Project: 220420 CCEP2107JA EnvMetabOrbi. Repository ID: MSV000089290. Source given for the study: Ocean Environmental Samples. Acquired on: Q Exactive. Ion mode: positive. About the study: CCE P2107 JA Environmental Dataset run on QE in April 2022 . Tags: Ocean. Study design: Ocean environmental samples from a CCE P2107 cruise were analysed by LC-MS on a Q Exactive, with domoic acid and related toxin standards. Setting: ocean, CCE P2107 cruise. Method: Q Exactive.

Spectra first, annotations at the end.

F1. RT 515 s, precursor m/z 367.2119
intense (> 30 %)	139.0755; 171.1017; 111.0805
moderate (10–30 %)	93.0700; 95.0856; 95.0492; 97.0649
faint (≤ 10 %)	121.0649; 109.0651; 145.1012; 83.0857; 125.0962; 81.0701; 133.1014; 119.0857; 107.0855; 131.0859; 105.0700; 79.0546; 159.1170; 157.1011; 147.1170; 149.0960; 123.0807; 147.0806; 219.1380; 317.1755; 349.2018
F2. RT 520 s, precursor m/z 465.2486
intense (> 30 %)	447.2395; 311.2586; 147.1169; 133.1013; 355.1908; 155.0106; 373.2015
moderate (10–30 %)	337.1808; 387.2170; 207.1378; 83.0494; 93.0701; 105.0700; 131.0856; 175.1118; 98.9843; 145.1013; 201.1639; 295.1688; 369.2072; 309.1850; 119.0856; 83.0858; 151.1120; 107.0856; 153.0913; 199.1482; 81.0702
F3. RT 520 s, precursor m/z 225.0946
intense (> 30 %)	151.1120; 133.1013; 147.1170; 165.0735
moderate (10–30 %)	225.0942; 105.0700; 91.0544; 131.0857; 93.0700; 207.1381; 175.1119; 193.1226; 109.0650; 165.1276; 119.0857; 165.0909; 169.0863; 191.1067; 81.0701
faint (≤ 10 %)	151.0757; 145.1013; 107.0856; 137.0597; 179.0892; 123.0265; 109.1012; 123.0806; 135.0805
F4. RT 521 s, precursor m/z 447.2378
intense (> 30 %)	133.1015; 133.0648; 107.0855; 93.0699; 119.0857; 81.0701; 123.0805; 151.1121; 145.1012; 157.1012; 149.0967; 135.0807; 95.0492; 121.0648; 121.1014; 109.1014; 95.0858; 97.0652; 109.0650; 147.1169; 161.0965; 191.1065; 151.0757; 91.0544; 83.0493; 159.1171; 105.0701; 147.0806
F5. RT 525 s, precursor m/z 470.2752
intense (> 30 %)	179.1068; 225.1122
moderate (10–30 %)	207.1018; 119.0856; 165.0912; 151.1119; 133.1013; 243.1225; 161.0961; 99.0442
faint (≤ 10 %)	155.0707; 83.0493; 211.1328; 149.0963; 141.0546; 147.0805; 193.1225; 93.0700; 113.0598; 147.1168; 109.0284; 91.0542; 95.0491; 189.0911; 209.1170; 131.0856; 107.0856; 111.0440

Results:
F1 (367.2119): Ion formula C20H31O6+; adduct and structure open.
Assigned peaks: 171.1017 C9H15O3+ | 139.0755 C8H11O2+ | 125.0962 C8H13O+ | 121.0649 C8H9O+ | 119.0857 C9H11+ | 111.0805 C7H11O+ | 109.0651 C7H9O+ | 107.0855 C8H11+ | 105.0700 C8H9+ | 97.0649 C6H9O+ | 95.0856 C7H11+ | 95.0492 C6H7O+ | 93.0700 C7H9+ | 83.0857 C6H11+ | 81.0701 C6H9+ | 79.0546 C6H7+
F2 (465.2486): Ion formula C25H37O8+; adduct and structure open.
Assigned peaks: 447.2395 C25H35O7+ (H2O lost) | 387.2170 C23H31O5+ (C2H6O3 lost) | 373.2015 C22H29O5+ (C3H8O3 lost) | 369.2072 C23H29O4+ (C2H8O4 lost) | 355.1908 C22H27O4+ | 337.1808 C22H25O3+ | 207.1378 C13H19O2+ | 201.1639 C15H21+ | 199.1482 C15H19+ | 175.1118 C12H15O+ | 153.0913 C9H13O2+ | 151.1120 C10H15O+ | 147.1169 C11H15+ | 119.0856 C9H11+ | 107.0856 C8H11+ | 105.0700 C8H9+ | 93.0701 C7H9+ | 83.0858 C6H11+ | 83.0494 C5H7O+ | 81.0702 C6H9+
F3 (225.0946): Ion formula probably C12H17O2S+.
Assigned peaks: 225.0942 C12H17O2S+ precursor | 193.1226 C12H17O2+ (S lost) | 191.1067 C12H15O2+ (H2S lost) | 179.0892 C11H15S+ (CH2O2 lost) | 175.1119 C12H15O+ (H2OS lost) | 165.1276 C11H17O+ (COS lost) | 165.0909 C10H13O2+ (C2H4S lost) | 165.0735 C10H13S+ (C2H4O2 lost) | 151.1120 C10H15O+ (C2H2OS lost) | 151.0757 C9H11O2+ (C3H6S lost) | 147.1170 C11H15+ (CH2O2S lost) | 137.0597 C8H9O2+ (C4H8S lost) | 135.0805 C9H11O+ (C3H6OS lost) | 123.0806 C8H11O+ | 123.0265 C7H7S+ | 119.0857 C9H11+ | 109.1012 C8H13+ | 109.0650 C7H9O+ | 107.0856 C8H11+ | 105.0700 C8H9+ | 93.0700 C7H9+ | 91.0544 C7H7+ | 81.0701 C6H9+
F4 (447.2378): Ion formula C25H35O7+; adduct and structure open. Possibly an in-source product of F2.
Assigned peaks: 191.1065 C12H15O2+ | 161.0965 C11H13O+ | 159.1171 C12H15+ | 157.1012 C12H13+ | 151.1121 C10H15O+ | 151.0757 C9H11O2+ | 147.1169 C11H15+ | 147.0806 C10H11O+ | 135.0807 C9H11O+ | 133.0648 C9H9O+ | 123.0805 C8H11O+ | 121.0648 C8H9O+ | 119.0857 C9H11+ | 109.1014 C8H13+ | 109.0650 C7H9O+ | 107.0855 C8H11+ | 105.0701 C8H9+ | 97.0652 C6H9O+ | 95.0858 C7H11+ | 95.0492 C6H7O+ | 93.0699 C7H9+ | 91.0544 C7H7+ | 83.0493 C5H7O+ | 81.0701 C6H9+
F5 (470.2752): Ion C24H40NO8+, likely [M+NH4]+ of C24H36O8; structure open.
Assigned peaks: 243.1225 C12H19O5+ | 225.1122 C12H17O4+ | 211.1328 C12H19O3+ | 209.1170 C12H17O3+ | 207.1018 C12H15O3+ | 193.1225 C12H17O2+ | 189.0911 C12H13O2+ | 179.1068 C11H15O2+ | 165.0912 C10H13O2+ | 161.0961 C11H13O+ | 155.0707 C8H11O3+ | 151.1119 C10H15O+ | 147.1168 C11H15+ | 147.0805 C10H11O+ | 141.0546 C7H9O3+ | 119.0856 C9H11+ | 113.0598 C6H9O2+ | 111.0440 C6H7O2+ | 109.0284 C6H5O2+ | 107.0856 C8H11+ | 99.0442 C5H7O2+ | 95.0491 C6H7O+ | 93.0700 C7H9+ | 91.0542 C7H7+ | 83.0493 C5H7O+
